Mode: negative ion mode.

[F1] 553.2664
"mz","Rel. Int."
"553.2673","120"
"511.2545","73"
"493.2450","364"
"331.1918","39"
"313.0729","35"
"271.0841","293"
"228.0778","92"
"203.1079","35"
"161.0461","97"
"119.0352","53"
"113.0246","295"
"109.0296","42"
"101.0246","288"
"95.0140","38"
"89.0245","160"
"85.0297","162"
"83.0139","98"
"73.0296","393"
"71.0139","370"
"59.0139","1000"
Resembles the [M+CH3COO]- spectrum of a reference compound (CC(O)C=CC1C(C)C(OC2OC(CO)C(O)C(O)C2O)C(O)CC1(C)C, m/z 449.2392); the precursor differs by +C7H4O. So [M+CH3COO]- of C26H38O9. The scaffold is a hypothesis. CE 27.5.
Peak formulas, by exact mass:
  553.2673: precursor
  493.2450: C26H37O9-
  331.1918: C20H27O4-
  161.0461: C6H9O5-
  113.0246: C5H5O3-
  101.0246: C4H5O3-
  89.0245: C3H5O3-
  85.0297: C4H5O2-
  83.0139: C4H3O2-
  73.0296: C3H5O2-
  71.0139: C3H3O2-
  59.0139: C2H3O2-

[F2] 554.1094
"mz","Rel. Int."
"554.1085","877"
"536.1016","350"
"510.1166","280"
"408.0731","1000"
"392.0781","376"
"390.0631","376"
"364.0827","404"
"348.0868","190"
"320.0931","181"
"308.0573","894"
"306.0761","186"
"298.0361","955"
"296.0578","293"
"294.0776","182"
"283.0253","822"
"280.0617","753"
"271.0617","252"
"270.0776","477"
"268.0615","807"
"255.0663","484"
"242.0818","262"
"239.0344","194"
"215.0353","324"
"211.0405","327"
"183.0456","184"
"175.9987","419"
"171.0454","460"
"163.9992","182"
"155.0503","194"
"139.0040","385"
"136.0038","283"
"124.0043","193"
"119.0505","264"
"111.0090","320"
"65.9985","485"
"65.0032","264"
Best formula C30H21NO10 as [M-H]-; not identified further. CE 27.5.
Peak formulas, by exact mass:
  554.1085: precursor
  408.0731: C21H14NO8-
  392.0781: C21H14NO7-
  390.0631: C21H12NO7-
  364.0827: C20H14NO6-
  320.0931: C19H14NO4-
  308.0573: C17H10NO5-
  298.0361: C15H8NO6-
  296.0578: C16H10NO5-
  294.0776: C17H12NO4-
  280.0617: C16H10NO4-
  271.0617: C15H11O5-
  270.0776: C15H12NO4-
  268.0615: C15H10NO4-
  255.0663: C15H11O4-
  242.0818: C14H12NO3-
  215.0353: C12H7O4-
  211.0405: C13H7O3-
  183.0456: C12H7O2-
  171.0454: C11H7O2-
  155.0503: C11H7O-
  119.0505: C8H7O-
  111.0090: C5H3O3-
  65.9985: C3NO-
  65.0032: C4HO-

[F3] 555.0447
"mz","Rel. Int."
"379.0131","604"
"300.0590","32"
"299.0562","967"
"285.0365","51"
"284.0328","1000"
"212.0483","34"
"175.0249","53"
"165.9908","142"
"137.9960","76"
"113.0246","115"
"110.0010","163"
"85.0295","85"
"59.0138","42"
Ion C22H19O15S-, likely [M-H]- of C22H20O15S; structure open. (p = 1.00). CE 27.5.
Peak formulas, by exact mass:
  379.0131: C16H11O9S-
  299.0562: C16H11O6-
  284.0328: C15H8O6-•
  175.0249: C6H7O6-
  113.0246: C5H5O3-
  85.0295: C4H5O2-
  59.0138: C2H3O2-

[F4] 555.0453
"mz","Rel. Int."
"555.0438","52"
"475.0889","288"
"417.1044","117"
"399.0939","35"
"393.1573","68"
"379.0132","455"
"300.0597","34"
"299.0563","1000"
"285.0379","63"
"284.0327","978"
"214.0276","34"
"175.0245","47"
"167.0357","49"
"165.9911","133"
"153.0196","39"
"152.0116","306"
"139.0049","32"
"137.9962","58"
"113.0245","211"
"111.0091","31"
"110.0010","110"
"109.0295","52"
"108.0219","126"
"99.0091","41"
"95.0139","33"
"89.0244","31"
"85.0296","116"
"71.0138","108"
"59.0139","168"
Ion C22H19O15S-, likely [M-H]- of C22H20O15S; structure open. (p = 0.97). CE 27.5.
Peak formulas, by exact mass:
  555.0438: precursor
  475.0889: C22H19O12-
  379.0132: C16H11O9S-
  299.0563: C16H11O6-
  284.0327: C15H8O6-•
  175.0245: C6H7O6-
  167.0357: C8H7O4-
  152.0116: C7H4O4-•
  113.0245: C5H5O3-
  109.0295: C6H5O2-
  108.0219: C6H4O2-•
  99.0091: C4H3O3-
  85.0296: C4H5O2-
  71.0138: C3H3O2-
  59.0139: C2H3O2-

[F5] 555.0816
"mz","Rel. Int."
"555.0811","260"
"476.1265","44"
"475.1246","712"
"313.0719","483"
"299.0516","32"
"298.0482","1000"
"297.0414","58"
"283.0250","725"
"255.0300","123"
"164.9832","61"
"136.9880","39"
Ion C23H23O14S-, likely [M-H]- of C23H24O14S; structure open. (p = 0.99). CE 27.5.
Peak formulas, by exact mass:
  555.0811: precursor
  475.1246: C23H23O11-
  313.0719: C17H13O6-
  298.0482: C16H10O6-•
  297.0414: C16H9O6-

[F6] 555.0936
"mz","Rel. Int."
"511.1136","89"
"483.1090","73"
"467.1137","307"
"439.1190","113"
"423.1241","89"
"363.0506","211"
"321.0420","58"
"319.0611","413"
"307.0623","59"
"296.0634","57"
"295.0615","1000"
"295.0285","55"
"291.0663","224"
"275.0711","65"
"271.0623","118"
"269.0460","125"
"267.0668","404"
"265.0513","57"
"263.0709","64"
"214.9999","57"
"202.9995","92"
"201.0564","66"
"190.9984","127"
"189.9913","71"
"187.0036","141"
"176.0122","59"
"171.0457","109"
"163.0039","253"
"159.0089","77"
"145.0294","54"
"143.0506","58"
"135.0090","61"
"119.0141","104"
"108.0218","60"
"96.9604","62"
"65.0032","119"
Ion C30H19O11-, likely [M-H]- of C30H20O11; structure open. (p = 0.97). CE 27.5.
Peak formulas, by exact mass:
  483.1090: C28H19O8-
  467.1137: C28H19O7-
  439.1190: C27H19O6-
  423.1241: C27H19O5-
  363.0506: C20H11O7-
  319.0611: C19H11O5-
  307.0623: C18H11O5-
  295.0615: C17H11O5-
  291.0663: C18H11O4-
  275.0711: C18H11O3-
  271.0623: C15H11O5-
  269.0460: C15H9O5-
  267.0668: C16H11O4-
  265.0513: C16H9O4-
  263.0709: C17H11O3-
  201.0564: C12H9O3-
  171.0457: C11H7O2-
  145.0294: C9H5O2-
  143.0506: C10H7O-
  65.0032: C4HO-

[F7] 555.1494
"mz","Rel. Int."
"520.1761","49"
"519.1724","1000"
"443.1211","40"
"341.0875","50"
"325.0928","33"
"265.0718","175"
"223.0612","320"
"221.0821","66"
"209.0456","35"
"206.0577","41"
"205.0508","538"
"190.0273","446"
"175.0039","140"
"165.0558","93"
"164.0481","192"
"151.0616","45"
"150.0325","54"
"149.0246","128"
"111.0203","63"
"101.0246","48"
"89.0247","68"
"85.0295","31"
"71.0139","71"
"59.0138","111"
Ion C22H32ClO14-, likely [M+Cl]- of C22H32O14; structure open. Likely class: Fatty Acyls. (p = 0.99). CE 27.5.
Peak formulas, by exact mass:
  519.1724: C22H31O14-
  443.1211: C19H23O12-
  341.0875: C15H17O9-
  265.0718: C13H13O6-
  223.0612: C11H11O5-
  221.0821: C12H13O4-
  205.0508: C11H9O4-
  190.0273: C10H6O4-•
  165.0558: C9H9O3-
  164.0481: C9H8O3-•
  151.0616: C5H11O5-
  149.0246: C8H5O3-
  101.0246: C4H5O3-
  89.0247: C3H5O3-
  71.0139: C3H3O2-
  59.0138: C2H3O2-

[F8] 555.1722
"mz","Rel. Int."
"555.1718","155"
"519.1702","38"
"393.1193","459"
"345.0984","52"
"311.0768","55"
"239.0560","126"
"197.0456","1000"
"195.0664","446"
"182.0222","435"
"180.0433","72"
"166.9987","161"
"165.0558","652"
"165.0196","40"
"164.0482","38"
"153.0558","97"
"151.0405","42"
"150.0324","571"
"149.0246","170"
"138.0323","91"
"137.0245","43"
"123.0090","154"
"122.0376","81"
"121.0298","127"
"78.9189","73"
Ion C25H31O14-, likely [M-H]- of C25H32O14; structure open. (p = 0.99). CE 27.5.
Peak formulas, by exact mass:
  555.1718: precursor
  393.1193: C19H21O9-
  345.0984: C18H17O7-
  311.0768: C14H15O8-
  239.0560: C11H11O6-
  197.0456: C9H9O5-
  195.0664: C10H11O4-
  182.0222: C8H6O5-•
  165.0558: C9H9O3-
  165.0196: C8H5O4-
  153.0558: C8H9O3-
  151.0405: C8H7O3-
  150.0324: C8H6O3-•
  149.0246: C8H5O3-
  137.0245: C7H5O3-
  121.0298: C7H5O2-

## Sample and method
Source given for the study: Scutellaria barbata
Mass spectrometer: Q Exactive
Study: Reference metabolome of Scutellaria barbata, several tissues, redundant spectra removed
